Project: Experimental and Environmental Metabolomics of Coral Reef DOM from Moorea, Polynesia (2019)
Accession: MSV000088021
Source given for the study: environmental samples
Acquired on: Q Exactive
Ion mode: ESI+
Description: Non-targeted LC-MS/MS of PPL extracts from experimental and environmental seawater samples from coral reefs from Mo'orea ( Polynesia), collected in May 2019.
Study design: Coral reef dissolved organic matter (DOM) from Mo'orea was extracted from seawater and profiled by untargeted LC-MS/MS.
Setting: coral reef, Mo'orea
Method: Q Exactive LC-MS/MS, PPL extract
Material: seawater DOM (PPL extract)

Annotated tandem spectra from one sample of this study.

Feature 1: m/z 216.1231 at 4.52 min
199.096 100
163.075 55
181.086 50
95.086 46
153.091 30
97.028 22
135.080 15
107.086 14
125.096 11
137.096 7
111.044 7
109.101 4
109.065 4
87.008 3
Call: Composition C10H18NO4+; not identified further. (p = 1.00).
Assigned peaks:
  199.096 C10H15O4+ (loss of NH3)
  181.086 C10H13O3+ (loss of H2O + NH3)
  163.075 C10H11O2+ (loss of 2 H2O + NH3)
  153.091 C9H13O2+ (loss of CH5NO2)
  137.096 C9H13O+ (loss of CH5NO3)
  135.080 C9H11O+ (loss of CH7NO3)
  125.096 C8H13O+ (loss of C2H5NO3)
  111.044 C6H7O2+
  107.086 C8H11+
  97.028 C5H5O2+
  95.086 C7H11+

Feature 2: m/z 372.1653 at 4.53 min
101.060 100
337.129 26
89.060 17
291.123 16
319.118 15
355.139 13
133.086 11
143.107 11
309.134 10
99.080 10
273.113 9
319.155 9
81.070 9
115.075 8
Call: Likely formula C17H22O8 ([M+NH4]+, ion C17H26NO8+). (p = 0.94).
Assigned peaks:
  355.139 C17H23O8+ (loss of NH3)
  337.129 C17H21O7+ (loss of H2O + NH3)
  319.118 C17H19O6+ (loss of 2 H2O + NH3)
  309.134 C16H21O6+ (loss of CH5NO2)
  291.123 C16H19O5+ (loss of CH7NO3)
  273.113 C16H17O4+ (loss of CH9NO4)
  143.107 C8H15O2+
  133.086 C6H13O3+
  115.075 C6H11O2+
  101.060 C5H9O2+
  99.080 C6H11O+
  89.060 C4H9O2+
  81.070 C6H9+

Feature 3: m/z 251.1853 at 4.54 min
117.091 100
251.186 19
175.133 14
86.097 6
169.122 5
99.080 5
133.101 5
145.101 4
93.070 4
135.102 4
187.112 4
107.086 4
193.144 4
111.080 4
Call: Likely formula C12H26O5 ([M+H]+, ion C12H27O5+). Likely class: Organooxygen compounds. (p = 0.98).
Assigned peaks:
  251.186 C12H27O5+ precursor
  175.133 C9H19O3+ (loss of C3H8O2)
  169.122 C10H17O2+ (loss of C2H10O3)
  133.101 C10H13+
  117.091 C6H13O2+
  99.080 C6H11O+
  93.070 C7H9+

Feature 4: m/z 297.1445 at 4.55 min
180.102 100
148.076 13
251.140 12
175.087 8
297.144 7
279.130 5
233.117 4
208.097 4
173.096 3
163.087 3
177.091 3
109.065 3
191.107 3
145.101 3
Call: Likely formula C14H20N2O5 ([M+H]+, ion C14H21N2O5+). Likely class: Carboxylic acids and derivatives. (p = 0.92).
Assigned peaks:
  297.144 C14H21N2O5+ precursor
  251.140 C13H19N2O3+ (loss of CH2O2)
  180.102 C10H14NO2+
  175.087 C10H11N2O+
  148.076 C9H10NO+

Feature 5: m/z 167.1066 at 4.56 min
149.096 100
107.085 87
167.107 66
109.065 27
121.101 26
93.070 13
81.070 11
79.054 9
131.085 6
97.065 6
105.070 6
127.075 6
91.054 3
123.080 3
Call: Composition C10H15O2+; not identified further. (p = 1.00).
Assigned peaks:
  167.107 C10H15O2+ precursor
  149.096 C10H13O+ (loss of H2O)
  131.085 C10H11+ (loss of 2 H2O)
  127.075 C7H11O2+ (loss of C3H4)
  109.065 C7H9O+ (loss of C3H6O)
  107.085 C8H11+ (loss of C2H4O2)
  105.070 C8H9+ (loss of C2H6O2)
  97.065 C6H9O+ (loss of C4H6O)
  93.070 C7H9+ (loss of C3H6O2)
  81.070 C6H9+ (loss of C4H6O2)
  79.054 C6H7+ (loss of C4H8O2)

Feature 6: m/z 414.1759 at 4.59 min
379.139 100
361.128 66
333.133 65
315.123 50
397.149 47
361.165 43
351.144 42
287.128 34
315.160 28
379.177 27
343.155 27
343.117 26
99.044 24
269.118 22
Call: Likely formula C19H24O9 ([M+NH4]+, ion C19H28NO9+). (p = 0.97).
Assigned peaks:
  397.149 C19H25O9+ (loss of NH3)
  379.139 C19H23O8+ (loss of H2O + NH3)
  361.128 C19H21O7+ (loss of 2 H2O + NH3)
  351.144 C18H23O7+ (loss of CH5NO2)
  343.117 C19H19O6+ (loss of H9NO3)
  333.133 C18H21O6+ (loss of CH7NO3)
  315.123 C18H19O5+ (loss of CH9NO4)
  287.128 C17H19O4+
  269.118 C17H17O3+
  99.044 C5H7O2+

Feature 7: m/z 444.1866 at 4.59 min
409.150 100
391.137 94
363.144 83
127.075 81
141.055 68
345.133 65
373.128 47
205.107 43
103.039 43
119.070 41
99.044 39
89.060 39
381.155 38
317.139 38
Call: Likely formula C20H26O10 ([M+NH4]+, ion C20H30NO10+). (p = 0.94).
Assigned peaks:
  409.150 C20H25O9+ (loss of H2O + NH3)
  381.155 C19H25O8+ (loss of CH5NO2)
  373.128 C20H21O7+ (loss of H9NO3)
  363.144 C19H23O7+ (loss of CH7NO3)
  345.133 C19H21O6+ (loss of CH9NO4)
  317.139 C18H21O5+
  205.107 C9H17O5+
  141.055 C7H9O3+
  127.075 C7H11O2+
  119.070 C5H11O3+
  103.039 C4H7O3+
  99.044 C5H7O2+
  89.060 C4H9O2+

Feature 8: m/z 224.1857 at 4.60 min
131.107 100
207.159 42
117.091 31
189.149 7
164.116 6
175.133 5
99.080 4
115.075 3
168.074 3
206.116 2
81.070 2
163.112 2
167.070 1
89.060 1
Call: Likely formula C10H22O4 ([M+NH4]+, ion C10H26NO4+). Likely class: Organooxygen compounds. (p = 0.99).
Possible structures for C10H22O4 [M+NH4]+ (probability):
  COCC(C)OCC(C)OCC(C)O (0.08)
  3-[3-(3-methoxypropoxy)propoxy]propan-1-ol, COCCCOCCCOCCCO (0.07)
  1-[1-(2-methoxypropoxy)propan-2-yloxy]propan-2-ol, COC(C)COCC(C)OCC(C)O (0.07)
  1-[2-(2-methoxypropoxy)propoxy]propan-2-ol, COC(C)COC(C)COCC(C)O (0.03)
  other (0.75)
Assigned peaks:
  207.159 C10H23O4+ (loss of NH3)
  189.149 C10H21O3+ (loss of H2O + NH3)
  175.133 C9H19O3+ (loss of CH7NO)
  131.107 C7H15O2+ (loss of C3H11NO2)
  117.091 C6H13O2+
